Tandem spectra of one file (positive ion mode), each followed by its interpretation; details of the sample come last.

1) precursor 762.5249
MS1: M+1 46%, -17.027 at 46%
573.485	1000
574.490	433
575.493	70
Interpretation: [M+NH4]+ of PG 34:3, C40H73O10P (rule-based lipid annotation). Observed at 225 s. CE 20.
Annotated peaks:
  573.485 = C37H65O4+

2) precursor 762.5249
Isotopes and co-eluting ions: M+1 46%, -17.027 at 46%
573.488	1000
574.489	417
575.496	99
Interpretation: PG 34:3, C40H73O10P, [M+NH4]+; phosphatidylglycerol (or its isomer BMP) by its class-specific fragments. Observed at 226 s. CE 20.
Annotated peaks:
  573.488 = C37H65O4+

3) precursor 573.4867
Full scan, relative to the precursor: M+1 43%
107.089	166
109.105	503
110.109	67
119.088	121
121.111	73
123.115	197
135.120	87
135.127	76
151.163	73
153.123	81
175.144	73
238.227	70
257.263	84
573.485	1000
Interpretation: Unknown. Observed at 226 s. CE 20.

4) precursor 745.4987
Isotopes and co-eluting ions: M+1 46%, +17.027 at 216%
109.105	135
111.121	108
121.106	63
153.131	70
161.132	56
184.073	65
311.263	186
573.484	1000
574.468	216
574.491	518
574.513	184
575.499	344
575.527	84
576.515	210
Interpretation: Likely formula C40H73O10P ([M+H]+, ion C40H74O10P+). Class: Glycerophospholipids. Confidence 0.98. Observed at 226 s. CE 20.
Annotated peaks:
  161.132 = C12H17+

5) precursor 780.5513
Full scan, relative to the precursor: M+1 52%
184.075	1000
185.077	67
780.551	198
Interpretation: Likely formula C44H78NO8P ([M+H]+, ion C44H79NO8P+). Class: Glycerophospholipids. Confidence 0.97. Observed at 228 s. CE 20.

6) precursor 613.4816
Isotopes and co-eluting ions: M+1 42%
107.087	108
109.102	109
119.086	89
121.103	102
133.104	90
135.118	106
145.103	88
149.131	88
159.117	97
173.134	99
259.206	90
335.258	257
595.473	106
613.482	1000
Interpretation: Likely formula C39H64O5 ([M+H]+, ion C39H65O5+). Class: Glycerolipids. Confidence 0.93. Observed at 229 s. CE 20.
Annotated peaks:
  109.102 = C8H13+
  119.086 = C9H11+
  135.118 = C10H15+
  149.131 = C11H17+
  159.117 = C12H15+
  259.206 = C18H27O+
  335.258 = C21H35O3+
  595.473 = C39H63O4+ (H2O lost)
  613.482 = C39H65O5+ precursor

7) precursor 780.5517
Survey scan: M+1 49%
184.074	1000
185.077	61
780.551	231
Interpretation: Likely formula C44H78NO8P ([M+H]+, ion C44H79NO8P+). Class: Glycerophospholipids. Confidence 1.00. Observed at 230 s. CE 20.

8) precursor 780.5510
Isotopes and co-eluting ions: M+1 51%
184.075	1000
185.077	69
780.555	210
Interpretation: Likely formula C44H78NO8P ([M+H]+, ion C44H79NO8P+). Class: Glycerophospholipids. Confidence 0.99. Observed at 232 s. CE 20.
Annotated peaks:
  184.075 = C12H10NO+
  780.555 = C44H79NO8P+ precursor

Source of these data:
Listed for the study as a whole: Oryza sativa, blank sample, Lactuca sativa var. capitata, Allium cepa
Acquired on: Waters Xevo G2 Q-Tof
Sample: tissue: leaf, stem; growth med: soil (promix and vermiculite); organism: Basella alba
Project: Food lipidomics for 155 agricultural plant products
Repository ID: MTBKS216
